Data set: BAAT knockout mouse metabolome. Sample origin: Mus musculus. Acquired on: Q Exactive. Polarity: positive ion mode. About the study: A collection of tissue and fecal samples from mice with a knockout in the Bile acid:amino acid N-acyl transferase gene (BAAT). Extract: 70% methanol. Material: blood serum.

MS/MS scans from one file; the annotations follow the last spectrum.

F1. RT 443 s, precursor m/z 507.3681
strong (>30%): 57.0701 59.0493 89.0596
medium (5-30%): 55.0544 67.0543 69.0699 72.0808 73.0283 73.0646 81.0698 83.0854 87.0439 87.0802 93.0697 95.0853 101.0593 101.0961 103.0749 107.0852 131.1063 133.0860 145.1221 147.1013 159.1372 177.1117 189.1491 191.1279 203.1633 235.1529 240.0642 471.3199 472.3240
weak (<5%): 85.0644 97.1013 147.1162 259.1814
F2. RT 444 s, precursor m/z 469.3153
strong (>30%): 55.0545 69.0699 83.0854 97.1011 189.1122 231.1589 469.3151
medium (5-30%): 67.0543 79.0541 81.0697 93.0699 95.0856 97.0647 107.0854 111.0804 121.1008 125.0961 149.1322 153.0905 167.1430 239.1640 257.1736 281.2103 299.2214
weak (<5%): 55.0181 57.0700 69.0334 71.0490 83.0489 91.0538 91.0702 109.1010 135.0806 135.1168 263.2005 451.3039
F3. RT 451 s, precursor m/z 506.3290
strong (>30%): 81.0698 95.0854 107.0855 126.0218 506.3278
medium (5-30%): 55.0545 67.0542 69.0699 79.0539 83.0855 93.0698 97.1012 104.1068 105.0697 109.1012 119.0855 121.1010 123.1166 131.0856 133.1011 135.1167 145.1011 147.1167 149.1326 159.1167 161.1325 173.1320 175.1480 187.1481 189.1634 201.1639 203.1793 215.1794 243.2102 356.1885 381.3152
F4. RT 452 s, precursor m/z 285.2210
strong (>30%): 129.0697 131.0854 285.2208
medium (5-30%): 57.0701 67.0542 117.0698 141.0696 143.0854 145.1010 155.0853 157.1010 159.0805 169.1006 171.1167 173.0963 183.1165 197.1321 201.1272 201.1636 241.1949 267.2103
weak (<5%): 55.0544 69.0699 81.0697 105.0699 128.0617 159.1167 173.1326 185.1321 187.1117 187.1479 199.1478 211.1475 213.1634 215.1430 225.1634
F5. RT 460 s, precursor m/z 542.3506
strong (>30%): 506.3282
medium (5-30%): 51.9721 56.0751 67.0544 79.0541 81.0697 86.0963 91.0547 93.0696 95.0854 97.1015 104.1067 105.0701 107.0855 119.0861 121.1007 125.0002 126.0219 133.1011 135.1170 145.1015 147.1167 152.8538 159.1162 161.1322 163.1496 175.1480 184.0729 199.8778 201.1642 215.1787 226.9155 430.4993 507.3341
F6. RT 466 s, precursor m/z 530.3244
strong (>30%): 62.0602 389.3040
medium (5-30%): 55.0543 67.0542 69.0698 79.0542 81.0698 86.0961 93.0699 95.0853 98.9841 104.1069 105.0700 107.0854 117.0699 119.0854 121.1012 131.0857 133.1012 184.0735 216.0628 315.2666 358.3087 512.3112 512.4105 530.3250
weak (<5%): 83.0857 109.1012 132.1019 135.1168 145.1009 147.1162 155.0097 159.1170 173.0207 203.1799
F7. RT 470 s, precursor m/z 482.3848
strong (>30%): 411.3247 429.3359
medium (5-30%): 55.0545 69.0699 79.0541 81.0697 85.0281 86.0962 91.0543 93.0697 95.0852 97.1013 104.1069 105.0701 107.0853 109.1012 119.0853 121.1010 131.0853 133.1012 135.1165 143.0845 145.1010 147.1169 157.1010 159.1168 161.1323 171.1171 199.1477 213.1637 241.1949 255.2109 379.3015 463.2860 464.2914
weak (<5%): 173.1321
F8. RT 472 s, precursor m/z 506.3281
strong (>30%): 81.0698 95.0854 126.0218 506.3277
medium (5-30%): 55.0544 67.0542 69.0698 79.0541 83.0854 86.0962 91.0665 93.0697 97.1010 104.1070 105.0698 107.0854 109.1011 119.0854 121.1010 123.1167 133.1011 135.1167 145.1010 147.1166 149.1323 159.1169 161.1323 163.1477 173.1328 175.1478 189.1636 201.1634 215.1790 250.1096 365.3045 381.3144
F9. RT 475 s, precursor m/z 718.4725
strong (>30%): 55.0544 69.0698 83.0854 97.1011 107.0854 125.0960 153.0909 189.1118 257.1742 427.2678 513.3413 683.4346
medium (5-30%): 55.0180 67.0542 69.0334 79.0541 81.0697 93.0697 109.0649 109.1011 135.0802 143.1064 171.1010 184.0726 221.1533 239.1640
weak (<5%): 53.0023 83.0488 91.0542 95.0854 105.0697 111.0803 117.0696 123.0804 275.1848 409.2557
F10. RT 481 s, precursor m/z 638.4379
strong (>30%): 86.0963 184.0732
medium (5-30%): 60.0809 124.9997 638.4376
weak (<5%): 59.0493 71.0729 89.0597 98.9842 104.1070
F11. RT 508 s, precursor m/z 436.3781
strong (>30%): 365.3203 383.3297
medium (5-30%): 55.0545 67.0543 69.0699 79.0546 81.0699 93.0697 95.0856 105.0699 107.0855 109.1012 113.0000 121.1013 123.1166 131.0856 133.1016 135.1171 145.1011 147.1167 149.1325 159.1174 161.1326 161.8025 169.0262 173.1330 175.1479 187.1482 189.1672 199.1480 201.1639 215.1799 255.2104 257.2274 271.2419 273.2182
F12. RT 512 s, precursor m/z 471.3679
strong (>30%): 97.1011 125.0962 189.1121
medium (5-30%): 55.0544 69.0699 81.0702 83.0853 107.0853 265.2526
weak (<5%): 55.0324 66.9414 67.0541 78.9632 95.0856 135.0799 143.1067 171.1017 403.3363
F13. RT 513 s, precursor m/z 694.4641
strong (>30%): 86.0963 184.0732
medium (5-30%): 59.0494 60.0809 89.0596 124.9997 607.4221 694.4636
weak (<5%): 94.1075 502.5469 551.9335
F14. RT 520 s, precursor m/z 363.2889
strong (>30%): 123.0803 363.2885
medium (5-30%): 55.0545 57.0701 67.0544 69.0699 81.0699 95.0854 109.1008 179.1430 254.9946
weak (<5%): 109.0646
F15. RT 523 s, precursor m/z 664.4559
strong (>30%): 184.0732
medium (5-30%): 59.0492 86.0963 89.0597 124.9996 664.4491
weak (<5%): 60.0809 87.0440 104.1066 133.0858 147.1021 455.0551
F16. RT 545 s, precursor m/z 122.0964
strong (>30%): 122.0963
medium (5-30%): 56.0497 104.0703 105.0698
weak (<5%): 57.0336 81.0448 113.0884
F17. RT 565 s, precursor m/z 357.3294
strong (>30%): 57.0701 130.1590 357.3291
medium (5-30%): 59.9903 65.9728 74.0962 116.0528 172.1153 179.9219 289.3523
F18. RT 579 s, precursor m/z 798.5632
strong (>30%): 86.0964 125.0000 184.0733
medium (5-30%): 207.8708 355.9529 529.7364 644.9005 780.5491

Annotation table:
F1 (507.3681): Precursor ion composition C30H51O6+; no structure assigned.
Peak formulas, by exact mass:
55.0544 = C4H7+
57.0701 = C4H9+
59.0493 = C3H7O+
67.0543 = C5H7+
69.0699 = C5H9+
73.0283 = C3H5O2+
73.0646 = C4H9O+
81.0698 = C6H9+
83.0854 = C6H11+
85.0644 = C5H9O+
87.0439 = C4H7O2+
87.0802 = C5H11O+
93.0697 = C7H9+
95.0853 = C7H11+
97.1013 = C7H13+
101.0593 = C5H9O2+
101.0961 = C6H13O+
103.0749 = C5H11O2+
107.0852 = C8H11+
131.1063 = C7H15O2+
145.1221 = C8H17O2+
147.1013 = C7H15O3+
147.1162 = C11H15+
159.1372 = C9H19O2+
189.1491 = C10H21O3+
191.1279 = C9H19O4+
203.1633 = C11H23O3+
235.1529 = C11H23O5+
F2 (469.3153): Composition C26H45O7+; not identified further.
Peak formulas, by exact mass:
55.0181 = C3H3O+
55.0545 = C4H7+
57.0700 = C4H9+
67.0543 = C5H7+
69.0334 = C4H5O+
69.0699 = C5H9+
71.0490 = C4H7O+
79.0541 = C6H7+
81.0697 = C6H9+
83.0489 = C5H7O+
83.0854 = C6H11+
91.0538 = C7H7+
93.0699 = C7H9+
95.0856 = C7H11+
97.0647 = C6H9O+
97.1011 = C7H13+
107.0854 = C8H11+
109.1010 = C8H13+
111.0804 = C7H11O+
121.1008 = C9H13+
125.0961 = C8H13O+
135.0806 = C9H11O+
135.1168 = C10H15+
149.1322 = C11H17+
153.0905 = C9H13O2+
167.1430 = C11H19O+
189.1122 = C9H17O4+
231.1589 = C12H23O4+
239.1640 = C14H23O3+
257.1736 = C14H25O4+
263.2005 = C17H27O2+
281.2103 = C17H29O3+
299.2214 = C17H31O4+
451.3039 = C26H43O6+
469.3151 = precursor
F3 (506.3290): Composition C29H48NO4S+; not identified further. Likely class: Steroids and steroid derivatives.
Peak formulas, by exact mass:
55.0545 = C4H7+
67.0542 = C5H7+
69.0699 = C5H9+
79.0539 = C6H7+
81.0698 = C6H9+
83.0855 = C6H11+
93.0698 = C7H9+
95.0854 = C7H11+
97.1012 = C7H13+
104.1068 = C5H14NO+
105.0697 = C8H9+
107.0855 = C8H11+
109.1012 = C8H13+
119.0855 = C9H11+
121.1010 = C9H13+
123.1166 = C9H15+
126.0218 = C2H8NO3S+
131.0856 = C10H11+
133.1011 = C10H13+
135.1167 = C10H15+
145.1011 = C11H13+
147.1167 = C11H15+
149.1326 = C11H17+
159.1167 = C12H15+
161.1325 = C12H17+
173.1320 = C13H17+
175.1480 = C13H19+
187.1481 = C14H19+
189.1634 = C14H21+
201.1639 = C15H21+
203.1793 = C15H23+
215.1794 = C16H23+
243.2102 = C18H27+
356.1885 = C18H30NO4S+
381.3152 = C27H41O+
506.3278 = precursor
F4 (285.2210): Composition C20H29O+; not identified further.
Peak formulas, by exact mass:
55.0544 = C4H7+
57.0701 = C4H9+
67.0542 = C5H7+
69.0699 = C5H9+
81.0697 = C6H9+
105.0699 = C8H9+
117.0698 = C9H9+
129.0697 = C10H9+
131.0854 = C10H11+
141.0696 = C11H9+
143.0854 = C11H11+
145.1010 = C11H13+
155.0853 = C12H11+
157.1010 = C12H13+
159.0805 = C11H11O+
159.1167 = C12H15+
169.1006 = C13H13+
171.1167 = C13H15+
173.0963 = C12H13O+
173.1326 = C13H17+
183.1165 = C14H15+
185.1321 = C14H17+
187.1117 = C13H15O+
187.1479 = C14H19+
197.1321 = C15H17+
199.1478 = C15H19+
201.1272 = C14H17O+
201.1636 = C15H21+
211.1475 = C16H19+
213.1634 = C16H21+
215.1430 = C15H19O+
225.1634 = C17H21+
241.1949 = C18H25+
267.2103 = C20H27+
285.2208 = precursor
F5 (542.3506): C29H52NO6S+; most likely C29H51NO6S as [M+H]+. No structure assigned.
Peak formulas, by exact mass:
67.0544 = C5H7+
79.0541 = C6H7+
81.0697 = C6H9+
86.0963 = C5H12N+
91.0547 = C7H7+
93.0696 = C7H9+
95.0854 = C7H11+
97.1015 = C7H13+
104.1067 = C5H14NO+
105.0701 = C8H9+
107.0855 = C8H11+
119.0861 = C9H11+
121.1007 = C9H13+
126.0219 = C2H8NO3S+
133.1011 = C10H13+
135.1170 = C10H15+
145.1015 = C11H13+
147.1167 = C11H15+
159.1162 = C12H15+
161.1322 = C12H17+
175.1480 = C13H19+
184.0729 = C9H12O4+•
201.1642 = C15H21+
215.1787 = C16H23+
506.3282 = C29H48NO4S+
Ranked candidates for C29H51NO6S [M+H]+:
3alpha,7alpha-dihydroxy-5beta-cholestan-26-oyl taurine, CC(CCCC(C)C1CCC2C3C(O)CC4CC(O)CCC4(C)C3CCC12C)C(=O)NCCS(=O)(=O)O: 0.19
CC(CCCCCC(=O)NCCS(=O)(=O)O)C1CCC2C3CCC4CC(O)CCC4(C)C3CC(O)C12C (in silico): 0.04
something else: 0.77
F6 (530.3244): Composition C27H49NO7P+; not identified further. Likely class: Glycerophospholipids.
Peak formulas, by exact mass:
55.0543 = C4H7+
62.0602 = C2H8NO+
67.0542 = C5H7+
69.0698 = C5H9+
79.0542 = C6H7+
81.0698 = C6H9+
86.0961 = C5H12N+
93.0699 = C7H9+
95.0853 = C7H11+
98.9841 = H4O4P+
104.1069 = C5H14NO+
105.0700 = C8H9+
107.0854 = C8H11+
109.1012 = C8H13+
117.0699 = C9H9+
119.0854 = C9H11+
121.1012 = C9H13+
131.0857 = C10H11+
132.1019 = C6H14NO2+
133.1012 = C10H13+
147.1162 = C11H15+
155.0097 = C3H8O5P+
173.0207 = C3H10O6P+
184.0735 = C5H15NO4P+
216.0628 = C5H15NO6P+
358.3087 = C24H40NO+
389.3040 = C25H41O3+
512.3112 = C27H47NO6P+
530.3250 = precursor
F7 (482.3848): Composition C28H52NO5+; not identified further. Likely class: Steroids and steroid derivatives.
Peak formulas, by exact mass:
55.0545 = C4H7+
69.0699 = C5H9+
79.0541 = C6H7+
81.0697 = C6H9+
85.0281 = C4H5O2+
91.0543 = C7H7+
93.0697 = C7H9+
95.0852 = C7H11+
97.1013 = C7H13+
105.0701 = C8H9+
107.0853 = C8H11+
109.1012 = C8H13+
119.0853 = C9H11+
121.1010 = C9H13+
131.0853 = C10H11+
133.1012 = C10H13+
135.1165 = C10H15+
143.0845 = C11H11+
145.1010 = C11H13+
147.1169 = C11H15+
157.1010 = C12H13+
159.1168 = C12H15+
161.1323 = C12H17+
171.1171 = C13H15+
173.1321 = C13H17+
199.1477 = C15H19+
213.1637 = C16H21+
241.1949 = C18H25+
255.2109 = C19H27+
411.3247 = C28H43O2+
429.3359 = C28H45O3+
F8 (506.3281): Composition C29H48NO4S+; not identified further.
Peak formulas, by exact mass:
55.0544 = C4H7+
67.0542 = C5H7+
69.0698 = C5H9+
79.0541 = C6H7+
81.0698 = C6H9+
83.0854 = C6H11+
86.0962 = C5H12N+
93.0697 = C7H9+
95.0854 = C7H11+
97.1010 = C7H13+
104.1070 = C5H14NO+
105.0698 = C8H9+
107.0854 = C8H11+
109.1011 = C8H13+
119.0854 = C9H11+
121.1010 = C9H13+
123.1167 = C9H15+
126.0218 = C2H8NO3S+
133.1011 = C10H13+
135.1167 = C10H15+
145.1010 = C11H13+
147.1166 = C11H15+
149.1323 = C11H17+
159.1169 = C12H15+
161.1323 = C12H17+
163.1477 = C12H19+
173.1328 = C13H17+
175.1478 = C13H19+
189.1636 = C14H21+
201.1634 = C15H21+
215.1790 = C16H23+
250.1096 = C10H20NO4S+
365.3045 = C23H41O3+
381.3144 = C27H41O+
506.3277 = precursor
F9 (718.4725): C37H68NO12+; most likely C37H64O12 as [M+NH4]+. No structure assigned.
Peak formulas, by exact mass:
55.0180 = C3H3O+
55.0544 = C4H7+
67.0542 = C5H7+
69.0334 = C4H5O+
69.0698 = C5H9+
79.0541 = C6H7+
81.0697 = C6H9+
83.0854 = C6H11+
91.0542 = C7H7+
93.0697 = C7H9+
95.0854 = C7H11+
97.1011 = C7H13+
107.0854 = C8H11+
109.0649 = C7H9O+
109.1011 = C8H13+
111.0803 = C7H11O+
123.0804 = C8H11O+
125.0960 = C8H13O+
135.0802 = C9H11O+
143.1064 = C8H15O2+
153.0909 = C9H13O2+
171.1010 = C9H15O3+
189.1118 = C9H17O4+
221.1533 = C14H21O2+
239.1640 = C14H23O3+
257.1742 = C14H25O4+
427.2678 = C23H39O7+
513.3413 = C28H49O8+
683.4346 = C37H63O11+
Ranked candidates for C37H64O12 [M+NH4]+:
CC(C)(COC(=O)CCCCCCCC(=O)O)COC(=O)CCCCCCCC(=O)OCC(C)(C)COC(=O)CCCCCCCC(=O)O (in silico): 0.13
something else: 0.87
F10 (638.4379): Composition C32H65NO9P+; not identified further.
Peak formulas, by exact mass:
60.0809 = C3H10N+
86.0963 = C5H12N+
124.9997 = C2H6O4P+
184.0732 = C5H15NO4P+
638.4376 = precursor
F11 (436.3781): Composition C27H50NO3+; not identified further.
Peak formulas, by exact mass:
55.0545 = C4H7+
67.0543 = C5H7+
69.0699 = C5H9+
79.0546 = C6H7+
81.0699 = C6H9+
93.0697 = C7H9+
95.0856 = C7H11+
105.0699 = C8H9+
107.0855 = C8H11+
109.1012 = C8H13+
121.1013 = C9H13+
123.1166 = C9H15+
131.0856 = C10H11+
133.1016 = C10H13+
135.1171 = C10H15+
145.1011 = C11H13+
147.1167 = C11H15+
149.1325 = C11H17+
159.1174 = C12H15+
161.1326 = C12H17+
173.1330 = C13H17+
175.1479 = C13H19+
187.1482 = C14H19+
199.1480 = C15H19+
201.1639 = C15H21+
215.1799 = C16H23+
365.3203 = C27H41+
383.3297 = C27H43O+
F12 (471.3679): C27H51O6+; most likely C27H50O6 as [M+H]+. No structure assigned. Likely class: Fatty Acyls.
Peak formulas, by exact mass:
55.0544 = C4H7+
67.0541 = C5H7+
69.0699 = C5H9+
81.0702 = C6H9+
83.0853 = C6H11+
95.0856 = C7H11+
97.1011 = C7H13+
107.0853 = C8H11+
125.0962 = C8H13O+
171.1017 = C9H15O3+
189.1121 = C9H17O4+
265.2526 = C18H33O+
Ranked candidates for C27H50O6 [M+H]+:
12-(8-carboxyoctanoyloxy)octadecanoic acid, CCCCCCC(CCCCCCCCCCC(=O)O)OC(=O)CCCCCCCC(=O)O: 0.42
something else: 0.58
F13 (694.4641): Lipid PC 27:1;O2 (C35H69NO10P, [M]+); chains and positions are not fixed.
Peak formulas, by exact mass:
59.0494 = C3H7O+
60.0809 = C3H10N+
86.0963 = C5H12N+
124.9997 = C2H6O4P+
184.0732 = C5H15NO4P+
694.4636 = precursor
F14 (363.2889): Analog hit: FA 20:3 | [M+H]+ | delta +56.0262 | +C3H4O. 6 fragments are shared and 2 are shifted. Formula C23H38O3, [M+H]+. The formula is firmer than the structure.
Peak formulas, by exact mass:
55.0545 = C4H7+
57.0701 = C4H9+
67.0544 = C5H7+
69.0699 = C5H9+
81.0699 = C6H9+
95.0854 = C7H11+
109.1008 = C8H13+
123.0803 = C8H11O+
179.1430 = C12H19O+
363.2885 = precursor
F15 (664.4559): Composition C34H67NO9P+; not identified further. Likely class: Glycerophospholipids.
Peak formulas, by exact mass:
59.0492 = C3H7O+
60.0809 = C3H10N+
86.0963 = C5H12N+
124.9996 = C2H6O4P+
184.0732 = C5H15NO4P+
664.4491 = precursor
F16 (122.0964): C8H12N+; most likely C8H11N as [M+H]+. No structure assigned.
Peak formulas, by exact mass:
56.0497 = C3H6N+
105.0698 = C8H9+
122.0963 = precursor
Ranked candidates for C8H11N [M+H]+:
2,6-Xylidine, Cc1cccc(C)c1N: 0.24
2,5-Xylidine, Cc1ccc(C)c(N)c1: 0.03
something else: 0.73
F17 (357.3294): C21H45N2S+; most likely C21H44N2S as [M+H]+. No structure assigned. Confidence 0.95.
Peak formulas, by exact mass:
57.0701 = C4H9+
59.9903 = CH2NS+
74.0962 = C4H12N+
116.0528 = C5H10NS+
130.1590 = C8H20N+
172.1153 = C9H18NS+
357.3291 = precursor
Ranked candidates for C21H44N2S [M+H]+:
CCCCCCCCCCCCNC(=S)N(CCCC)CCCC (in silico): 0.22
something else: 0.78
F18 (798.5632): Lipid PC 36:4;O (C44H80NO9P, [M+H]+); chains and positions are not fixed.
Peak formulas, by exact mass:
86.0964 = C5H12N+
125.0000 = C2H6O4P+
184.0733 = C5H15NO4P+
